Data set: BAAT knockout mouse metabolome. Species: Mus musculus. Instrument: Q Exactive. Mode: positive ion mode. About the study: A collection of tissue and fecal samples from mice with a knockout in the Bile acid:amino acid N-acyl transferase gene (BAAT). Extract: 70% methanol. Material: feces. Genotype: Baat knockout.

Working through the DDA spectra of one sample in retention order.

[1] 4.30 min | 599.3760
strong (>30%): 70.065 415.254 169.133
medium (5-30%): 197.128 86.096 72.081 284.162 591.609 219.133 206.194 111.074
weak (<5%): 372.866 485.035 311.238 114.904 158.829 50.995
Ion C28H51N6O8+, likely [M+H]+ of C28H50N6O8; structure open. Likely class: Polypeptides. Confidence 0.92.
Peak formulas, by exact mass: m/z 415.254 C19H35N4O6+; m/z 311.238 C22H31O+; m/z 219.133 C9H19N2O4+; m/z 197.128 C10H17N2O2+; m/z 169.133 C9H17N2O+; m/z 86.096 C5H12N+; m/z 72.081 C4H10N+; m/z 70.065 C4H8N+

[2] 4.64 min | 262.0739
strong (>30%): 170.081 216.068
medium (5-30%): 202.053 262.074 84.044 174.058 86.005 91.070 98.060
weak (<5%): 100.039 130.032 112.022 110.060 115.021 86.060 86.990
Composition C10H16NO5S+; not identified further. Likely class: Carboxylic acids and derivatives. Confidence 0.97.
Peak formulas, by exact mass: m/z 262.074 C10H16NO5S+ precursor; m/z 216.068 C9H14NO3S+ (CH2O2 lost); m/z 202.053 C8H12NO3S+ (C2H4O2 lost); m/z 174.058 C7H12NO2S+ (C3H4O3 lost); m/z 170.081 C8H12NO3+ (C2H4O2S lost); m/z 100.039 C4H6NO2+; m/z 98.060 C5H8NO+; m/z 86.005 C3H4NS+; m/z 84.044 C4H6NO+
Ranked candidates for C10H17NO6S [M+H-H2O]+: 0.06 O=C(O)CCCC(NC(CCS)C(=O)O)C(=O)O; 0.04 CSCCC(NC(CCC(=O)O)C(=O)O)C(=O)O; 0.90 other

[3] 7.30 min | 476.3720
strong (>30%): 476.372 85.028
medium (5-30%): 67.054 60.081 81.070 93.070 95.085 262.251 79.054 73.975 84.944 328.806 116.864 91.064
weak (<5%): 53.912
Composition C29H50NO4+; not identified further. Likely class: Fatty Acyls. Confidence 1.00.
Peak formulas, by exact mass: m/z 476.372 C29H50NO4+ precursor; m/z 95.085 C7H11+; m/z 93.070 C7H9+; m/z 85.028 C4H5O2+; m/z 81.070 C6H9+; m/z 79.054 C6H7+; m/z 67.054 C5H7+; m/z 60.081 C3H10N+

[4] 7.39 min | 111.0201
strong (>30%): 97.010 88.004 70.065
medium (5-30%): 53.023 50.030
No confident match or formula.

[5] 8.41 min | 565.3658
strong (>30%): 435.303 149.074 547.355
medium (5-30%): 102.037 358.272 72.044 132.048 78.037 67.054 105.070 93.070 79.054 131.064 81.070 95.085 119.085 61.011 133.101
Ion C31H53N2O5S+, likely [M+H]+ of C31H52N2O5S; structure open. Likely class: Fatty Acyls. Confidence 0.99.
Peak formulas, by exact mass: m/z 547.355 C31H51N2O4S+ (H2O lost); m/z 435.303 C25H43N2O2S+; m/z 358.272 C23H36NO2+; m/z 149.074 C5H13N2OS+; m/z 133.101 C10H13+; m/z 132.048 C5H10NOS+; m/z 131.064 C5H11N2S+; m/z 119.085 C9H11+; m/z 105.070 C8H9+; m/z 102.037 C4H8NS+; m/z 95.085 C7H11+; m/z 93.070 C7H9+; m/z 81.070 C6H9+; m/z 79.054 C6H7+; m/z 78.037 C2H8NS+; m/z 72.044 C3H6NO+; m/z 67.054 C5H7+; m/z 61.011 C2H5S+
Ranked candidates for C31H52N2O5S [M+H]+: 0.15 CCCCCC=CCC=CCC=CCC=CCCCC(=O)SCCNC(=O)CCNC(=O)C(O)C(C)(C)CO (in silico); 0.85 other

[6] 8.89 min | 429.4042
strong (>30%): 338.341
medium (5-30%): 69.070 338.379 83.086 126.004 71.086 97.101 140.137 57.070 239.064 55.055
Composition C25H53N2O3+; not identified further. Confidence 0.97.
Peak formulas, by exact mass: m/z 338.379 C23H48N+ (C2H5NO3 lost); m/z 338.341 C22H44NO+ (C3H9NO2 lost); m/z 97.101 C7H13+; m/z 83.086 C6H11+; m/z 71.086 C5H11+; m/z 69.070 C5H9+; m/z 57.070 C4H9+; m/z 55.055 C4H7+

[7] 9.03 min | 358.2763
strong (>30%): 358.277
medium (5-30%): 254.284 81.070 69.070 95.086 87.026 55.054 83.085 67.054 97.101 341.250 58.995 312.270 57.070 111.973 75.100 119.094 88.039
Ion C20H40NO2S+, likely [M+H]+ of C20H39NO2S; structure open. Likely class: Carboxylic acids and derivatives. Confidence 0.90.
Peak formulas, by exact mass: m/z 358.277 C20H40NO2S+ precursor; m/z 341.250 C20H37O2S+ (NH3 lost); m/z 254.284 C17H36N+; m/z 97.101 C7H13+; m/z 95.086 C7H11+; m/z 88.039 C3H6NO2+; m/z 87.026 C4H7S+; m/z 83.085 C6H11+; m/z 81.070 C6H9+; m/z 69.070 C5H9+; m/z 67.054 C5H7+; m/z 58.995 C2H3S+; m/z 57.070 C4H9+; m/z 55.054 C4H7+
Ranked candidates for C20H39NO2S [M+H]+: 0.23 CCCCCCCCCCCCCCCCC1NC(C(=O)O)CS1 (in silico); 0.77 other
